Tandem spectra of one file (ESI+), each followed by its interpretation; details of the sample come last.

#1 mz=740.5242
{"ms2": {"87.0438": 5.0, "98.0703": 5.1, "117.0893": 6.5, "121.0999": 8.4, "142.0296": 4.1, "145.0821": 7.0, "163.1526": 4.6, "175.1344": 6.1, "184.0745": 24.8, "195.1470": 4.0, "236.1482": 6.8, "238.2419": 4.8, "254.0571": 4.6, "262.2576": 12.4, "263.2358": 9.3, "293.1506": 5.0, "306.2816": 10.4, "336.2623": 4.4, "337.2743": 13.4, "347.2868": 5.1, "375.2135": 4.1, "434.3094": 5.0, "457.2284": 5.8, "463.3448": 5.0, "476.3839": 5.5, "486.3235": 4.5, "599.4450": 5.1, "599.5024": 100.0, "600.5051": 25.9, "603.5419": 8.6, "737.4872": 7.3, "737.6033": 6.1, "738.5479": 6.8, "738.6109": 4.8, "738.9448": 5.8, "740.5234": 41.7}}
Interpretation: Composition C41H75NO8P+; not identified further. Class: Glycerophospholipids. Eluted at 757 s.
Peak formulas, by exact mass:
740.5234: precursor
599.5024: C39H67O4+
599.4450: C34H64O6P+
375.2135: C15H36O8P+
337.2743: C21H37O3+
293.1506: C13H26O5P+
263.2358: C18H31O+
254.0571: C11H13NO4P+
236.1482: C10H22NO5+
87.0438: C4H7O2+

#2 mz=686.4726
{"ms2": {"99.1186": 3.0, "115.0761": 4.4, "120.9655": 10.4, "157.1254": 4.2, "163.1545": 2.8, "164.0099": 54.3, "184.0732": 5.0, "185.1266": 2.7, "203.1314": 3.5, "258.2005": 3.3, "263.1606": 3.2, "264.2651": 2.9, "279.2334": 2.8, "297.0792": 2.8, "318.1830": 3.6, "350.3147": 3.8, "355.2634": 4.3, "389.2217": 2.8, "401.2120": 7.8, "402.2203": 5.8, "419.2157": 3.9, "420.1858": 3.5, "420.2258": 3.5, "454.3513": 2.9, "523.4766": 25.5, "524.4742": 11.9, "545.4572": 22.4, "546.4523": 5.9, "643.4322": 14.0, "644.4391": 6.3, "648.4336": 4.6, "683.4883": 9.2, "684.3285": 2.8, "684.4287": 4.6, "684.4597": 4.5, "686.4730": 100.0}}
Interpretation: Composition C35H70NNaO8P+; not identified further. Eluted at 759 s.
Peak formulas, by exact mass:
686.4730: precursor
643.4322: C33H65NaO8P+ loss of C2H5N
546.4523: C34H60NO4+
419.2157: C18H37NaO7P+
355.2634: C24H35O2+
264.2651: C16H35NNa+
263.1606: C14H24NaO3+
115.0761: C6H11O2+

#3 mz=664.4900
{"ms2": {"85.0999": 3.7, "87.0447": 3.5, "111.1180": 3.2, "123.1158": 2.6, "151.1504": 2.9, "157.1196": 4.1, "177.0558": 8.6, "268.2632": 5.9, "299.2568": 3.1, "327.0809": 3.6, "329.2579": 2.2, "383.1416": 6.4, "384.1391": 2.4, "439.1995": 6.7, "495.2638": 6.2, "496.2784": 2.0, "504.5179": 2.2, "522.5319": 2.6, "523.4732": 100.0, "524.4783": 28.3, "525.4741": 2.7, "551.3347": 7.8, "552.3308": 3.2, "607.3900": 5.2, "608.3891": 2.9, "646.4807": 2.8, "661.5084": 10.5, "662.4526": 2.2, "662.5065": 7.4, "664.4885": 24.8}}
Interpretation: Lipid: PE 30:0 (C35H70NO8P, [M+H]+). Eluted at 752 s.
Peak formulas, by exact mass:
664.4885: precursor
523.4732: C33H63O4+
268.2632: C17H34NO+

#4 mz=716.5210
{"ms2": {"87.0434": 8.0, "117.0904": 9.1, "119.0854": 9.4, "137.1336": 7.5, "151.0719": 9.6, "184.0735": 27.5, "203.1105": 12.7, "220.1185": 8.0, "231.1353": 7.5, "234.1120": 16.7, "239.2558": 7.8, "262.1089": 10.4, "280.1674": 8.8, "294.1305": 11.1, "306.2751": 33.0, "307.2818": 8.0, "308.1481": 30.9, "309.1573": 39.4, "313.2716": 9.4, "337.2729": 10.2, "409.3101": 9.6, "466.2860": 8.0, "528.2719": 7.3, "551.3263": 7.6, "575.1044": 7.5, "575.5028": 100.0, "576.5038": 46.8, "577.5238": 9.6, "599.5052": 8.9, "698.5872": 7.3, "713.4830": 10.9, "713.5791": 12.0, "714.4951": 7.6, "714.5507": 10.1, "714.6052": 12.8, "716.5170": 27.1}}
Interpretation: Composition C39H75NO8P+; not identified further. Class: Glycerophospholipids. Eluted at 818 s.
Peak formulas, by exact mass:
716.5170: precursor
575.5028: C37H67O4+
337.2729: C21H37O3+
309.1573: C16H23NO5+•
308.1481: C16H22NO5+
280.1674: C12H27NO4P+
234.1120: C13H16NO3+
220.1185: C9H18NO5+
184.0735: C5H15NO4P+
119.0854: C9H11+
117.0904: C6H13O2+
87.0434: C4H7O2+

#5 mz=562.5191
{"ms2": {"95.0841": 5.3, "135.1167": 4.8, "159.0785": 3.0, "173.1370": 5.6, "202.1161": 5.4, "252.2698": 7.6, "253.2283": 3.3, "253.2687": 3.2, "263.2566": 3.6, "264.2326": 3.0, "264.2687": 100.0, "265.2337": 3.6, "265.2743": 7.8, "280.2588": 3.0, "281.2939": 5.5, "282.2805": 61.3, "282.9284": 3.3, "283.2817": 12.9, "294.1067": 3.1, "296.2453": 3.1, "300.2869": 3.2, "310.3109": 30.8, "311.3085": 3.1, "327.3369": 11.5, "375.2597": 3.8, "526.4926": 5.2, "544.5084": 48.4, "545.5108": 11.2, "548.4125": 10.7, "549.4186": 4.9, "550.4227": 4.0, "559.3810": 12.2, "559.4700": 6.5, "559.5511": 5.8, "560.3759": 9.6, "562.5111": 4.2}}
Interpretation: Fragments are those of a ceramide. Mass fits Cer 18:1;O2/18:2, C36H67NO3, as [M+H]+. Eluted at 801 s.
Peak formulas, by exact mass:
544.5084: C36H66NO2+ loss of H2O
310.3109: C20H40NO+
264.2687: C18H34N+
135.1167: C10H15+

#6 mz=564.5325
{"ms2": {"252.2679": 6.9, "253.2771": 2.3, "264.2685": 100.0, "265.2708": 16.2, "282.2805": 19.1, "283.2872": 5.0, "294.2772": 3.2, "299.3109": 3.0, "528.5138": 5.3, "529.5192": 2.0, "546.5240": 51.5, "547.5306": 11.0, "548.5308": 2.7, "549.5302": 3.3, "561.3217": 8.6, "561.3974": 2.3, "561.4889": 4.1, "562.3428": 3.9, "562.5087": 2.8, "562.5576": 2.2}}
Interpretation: [M+H]+ of Cer 18:1;O2/18:1, C36H69NO3 (rule-based lipid annotation). Eluted at 841 s.
Peak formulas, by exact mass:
546.5240: C36H68NO2+ loss of H2O
528.5138: C36H66NO+ loss of 2 H2O
264.2685: C18H34N+
252.2679: C17H34N+

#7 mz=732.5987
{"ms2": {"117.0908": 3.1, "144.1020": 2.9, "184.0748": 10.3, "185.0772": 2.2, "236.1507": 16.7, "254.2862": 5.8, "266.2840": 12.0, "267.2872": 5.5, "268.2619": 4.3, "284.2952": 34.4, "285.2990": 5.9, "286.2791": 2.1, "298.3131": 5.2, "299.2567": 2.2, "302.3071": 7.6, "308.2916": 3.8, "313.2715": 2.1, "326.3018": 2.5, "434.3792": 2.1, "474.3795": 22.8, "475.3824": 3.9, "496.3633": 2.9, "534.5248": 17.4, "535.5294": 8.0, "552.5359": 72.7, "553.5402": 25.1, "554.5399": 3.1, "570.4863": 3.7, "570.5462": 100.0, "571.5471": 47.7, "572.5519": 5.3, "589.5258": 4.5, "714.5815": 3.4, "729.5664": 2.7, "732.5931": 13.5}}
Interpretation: Likely formula C41H81NO9 ([M+H]+, ion C41H82NO9+). Class: Sphingolipids. Eluted at 745 s.
Peak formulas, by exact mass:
732.5931: precursor
570.5462: C35H72NO4+
552.5359: C35H70NO3+
534.5248: C35H68NO2+
474.3795: C26H52NO6+
284.2952: C18H38NO+
266.2840: C18H36N+
184.0748: C12H10NO+

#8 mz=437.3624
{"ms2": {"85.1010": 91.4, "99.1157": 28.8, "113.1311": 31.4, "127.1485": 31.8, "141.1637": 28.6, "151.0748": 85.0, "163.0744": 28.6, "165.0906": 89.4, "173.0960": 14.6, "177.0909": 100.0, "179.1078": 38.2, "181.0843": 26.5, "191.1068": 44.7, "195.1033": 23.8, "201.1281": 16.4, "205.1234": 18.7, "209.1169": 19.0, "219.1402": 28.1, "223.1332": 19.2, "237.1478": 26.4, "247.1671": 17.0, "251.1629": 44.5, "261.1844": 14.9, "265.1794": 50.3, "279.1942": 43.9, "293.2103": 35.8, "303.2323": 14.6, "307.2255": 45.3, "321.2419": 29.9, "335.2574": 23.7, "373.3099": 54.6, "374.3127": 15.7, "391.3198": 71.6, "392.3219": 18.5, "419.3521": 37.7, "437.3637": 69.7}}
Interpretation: Tentative composition C27H49O4+. Eluted at 763 s.
Peak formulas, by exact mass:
437.3637: precursor
419.3521: C27H47O3+ loss of H2O
391.3198: C25H43O3+ loss of C2H6O
373.3099: C25H41O2+ loss of C2H8O2
335.2574: C21H35O3+
321.2419: C20H33O3+
307.2255: C19H31O3+
293.2103: C18H29O3+
279.1942: C17H27O3+
265.1794: C16H25O3+
237.1478: C14H21O3+
223.1332: C13H19O3+
209.1169: C12H17O3+
201.1281: C14H17O+
191.1068: C12H15O2+
177.0909: C11H13O2+
173.0960: C12H13O+
165.0906: C10H13O2+
163.0744: C10H11O2+
151.0748: C9H11O2+
141.1637: C10H21+
127.1485: C9H19+
85.1010: C6H13+

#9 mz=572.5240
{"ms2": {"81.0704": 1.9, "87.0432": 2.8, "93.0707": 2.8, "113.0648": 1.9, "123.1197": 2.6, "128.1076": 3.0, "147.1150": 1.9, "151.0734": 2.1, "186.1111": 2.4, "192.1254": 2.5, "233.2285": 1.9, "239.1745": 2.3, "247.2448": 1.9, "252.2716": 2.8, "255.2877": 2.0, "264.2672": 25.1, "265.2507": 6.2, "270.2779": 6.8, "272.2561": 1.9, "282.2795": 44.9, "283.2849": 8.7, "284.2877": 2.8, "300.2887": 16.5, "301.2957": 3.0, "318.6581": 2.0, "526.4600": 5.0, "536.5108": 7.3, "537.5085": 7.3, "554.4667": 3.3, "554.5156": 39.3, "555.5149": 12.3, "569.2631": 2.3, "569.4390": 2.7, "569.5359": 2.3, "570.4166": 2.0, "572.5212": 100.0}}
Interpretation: Likely formula C34H69NO5 ([M+H]+, ion C34H70NO5+). Eluted at 771 s.
Peak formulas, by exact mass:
572.5212: precursor
554.5156: C34H68NO4+ loss of H2O
300.2887: C18H38NO2+
282.2795: C18H36NO+
270.2779: C17H36NO+
128.1076: C7H14NO+
93.0707: C7H9+
87.0432: C4H7O2+
81.0704: C6H9+

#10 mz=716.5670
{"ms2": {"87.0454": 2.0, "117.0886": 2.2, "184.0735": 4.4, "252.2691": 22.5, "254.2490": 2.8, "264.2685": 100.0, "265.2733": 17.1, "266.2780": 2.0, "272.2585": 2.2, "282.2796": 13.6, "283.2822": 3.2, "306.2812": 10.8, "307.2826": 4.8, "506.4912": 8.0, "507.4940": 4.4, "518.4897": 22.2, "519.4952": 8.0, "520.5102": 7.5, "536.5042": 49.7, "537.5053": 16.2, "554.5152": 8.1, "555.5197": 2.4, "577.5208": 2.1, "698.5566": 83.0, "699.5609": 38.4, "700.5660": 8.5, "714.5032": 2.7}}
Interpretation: Likely formula C40H77NO9 ([M+H]+, ion C40H78NO9+). Class: Sphingolipids. Eluted at 742 s.
Peak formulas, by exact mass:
698.5566: C40H76NO8+ loss of H2O
554.5152: C34H68NO4+
536.5042: C34H66NO3+
520.5102: C34H66NO2+
506.4912: C33H64NO2+
282.2796: C18H36NO+
264.2685: C18H34N+
252.2691: C17H34N+

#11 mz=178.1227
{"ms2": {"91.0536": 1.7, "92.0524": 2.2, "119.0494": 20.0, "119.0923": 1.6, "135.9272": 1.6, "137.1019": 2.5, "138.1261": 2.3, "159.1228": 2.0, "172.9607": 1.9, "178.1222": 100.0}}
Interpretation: Composition C11H16NO+; not identified further. Eluted at 880 s.
Peak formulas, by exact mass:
178.1222: precursor
119.0494: C8H7O+ loss of C3H9N
91.0536: C7H7+ loss of C4H9NO

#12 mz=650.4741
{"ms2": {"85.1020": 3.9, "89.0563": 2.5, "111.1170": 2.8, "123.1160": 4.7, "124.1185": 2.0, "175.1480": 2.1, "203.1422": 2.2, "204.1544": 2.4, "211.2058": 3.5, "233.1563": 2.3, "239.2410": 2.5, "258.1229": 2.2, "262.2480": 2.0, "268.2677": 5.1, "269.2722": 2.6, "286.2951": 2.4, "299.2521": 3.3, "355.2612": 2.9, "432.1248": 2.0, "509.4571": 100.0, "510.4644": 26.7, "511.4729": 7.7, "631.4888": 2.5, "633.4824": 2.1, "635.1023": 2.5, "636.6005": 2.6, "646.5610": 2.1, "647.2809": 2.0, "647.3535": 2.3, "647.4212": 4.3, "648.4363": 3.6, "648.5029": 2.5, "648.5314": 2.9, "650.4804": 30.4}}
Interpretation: PE 29:0, C34H68NO8P, [M+H]+; phosphatidylethanolamine by its class-specific fragments. Eluted at 729 s.
Peak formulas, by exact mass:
650.4804: precursor
511.4729: C32H63O4+
509.4571: C32H61O4+
123.1160: C9H15+

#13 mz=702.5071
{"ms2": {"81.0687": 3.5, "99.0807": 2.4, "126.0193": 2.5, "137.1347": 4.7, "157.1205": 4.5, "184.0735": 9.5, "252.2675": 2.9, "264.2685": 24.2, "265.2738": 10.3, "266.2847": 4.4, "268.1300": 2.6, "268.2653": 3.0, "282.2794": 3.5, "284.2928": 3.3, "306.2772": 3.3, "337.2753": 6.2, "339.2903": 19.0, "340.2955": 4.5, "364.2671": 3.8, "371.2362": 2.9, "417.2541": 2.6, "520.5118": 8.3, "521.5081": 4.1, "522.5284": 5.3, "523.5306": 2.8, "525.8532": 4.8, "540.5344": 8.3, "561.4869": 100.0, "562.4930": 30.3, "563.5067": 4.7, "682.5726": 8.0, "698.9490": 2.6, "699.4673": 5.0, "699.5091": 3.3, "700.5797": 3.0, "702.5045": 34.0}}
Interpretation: Composition C38H73NO8P+; not identified further. Class: Glycerophospholipids. Eluted at 764 s.
Peak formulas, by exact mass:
702.5045: precursor
561.4869: C36H65O4+
540.5344: C34H70NO3+
339.2903: C21H39O3+
266.2847: C18H36N+
264.2685: C18H34N+
184.0735: C5H15NO4P+

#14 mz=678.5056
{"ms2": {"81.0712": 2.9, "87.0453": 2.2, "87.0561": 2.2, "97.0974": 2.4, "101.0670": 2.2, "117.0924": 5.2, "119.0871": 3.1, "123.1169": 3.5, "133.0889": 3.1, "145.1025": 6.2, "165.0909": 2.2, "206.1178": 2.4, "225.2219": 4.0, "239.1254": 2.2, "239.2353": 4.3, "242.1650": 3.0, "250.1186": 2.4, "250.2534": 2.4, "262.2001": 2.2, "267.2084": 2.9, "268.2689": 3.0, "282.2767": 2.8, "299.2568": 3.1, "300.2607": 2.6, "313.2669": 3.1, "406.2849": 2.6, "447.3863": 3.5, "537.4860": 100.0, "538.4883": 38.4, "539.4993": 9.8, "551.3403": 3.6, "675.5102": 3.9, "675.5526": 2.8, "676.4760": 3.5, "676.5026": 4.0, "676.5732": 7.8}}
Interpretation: phosphatidylethanolamine; PE 31:0; C36H72NO8P; [M+H]+. Eluted at 819 s.
Peak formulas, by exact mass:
537.4860: C34H65O4+
225.2219: C15H29O+

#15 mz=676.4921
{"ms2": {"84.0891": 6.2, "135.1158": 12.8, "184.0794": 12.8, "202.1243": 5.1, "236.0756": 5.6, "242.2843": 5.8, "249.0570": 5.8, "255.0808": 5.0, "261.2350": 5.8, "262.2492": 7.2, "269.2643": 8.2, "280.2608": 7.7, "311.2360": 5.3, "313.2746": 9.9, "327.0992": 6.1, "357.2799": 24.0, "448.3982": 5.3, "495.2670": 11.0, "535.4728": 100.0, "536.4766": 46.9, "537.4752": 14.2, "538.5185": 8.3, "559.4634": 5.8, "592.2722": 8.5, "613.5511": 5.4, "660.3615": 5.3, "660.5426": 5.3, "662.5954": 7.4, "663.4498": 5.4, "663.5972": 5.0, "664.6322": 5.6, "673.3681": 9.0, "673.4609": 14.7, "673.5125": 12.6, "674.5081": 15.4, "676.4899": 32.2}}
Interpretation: Lipid: PE 31:1 (C36H70NO8P, [M+H]+). Eluted at 746 s.
Peak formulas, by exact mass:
676.4899: precursor
538.5185: C34H68NO3+
535.4728: C34H63O4+
448.3982: C25H54NO5+
327.0992: C15H20O6P+
313.2746: C19H37O3+
311.2360: C22H31O+
242.2843: C16H36N+
135.1158: C10H15+

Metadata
Species: Mus musculus
Acquired on: Bruker impact HD (Q-TOF)
Preparation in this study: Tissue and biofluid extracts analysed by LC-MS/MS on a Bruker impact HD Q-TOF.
Sample: time: embryonic day 17.5
Data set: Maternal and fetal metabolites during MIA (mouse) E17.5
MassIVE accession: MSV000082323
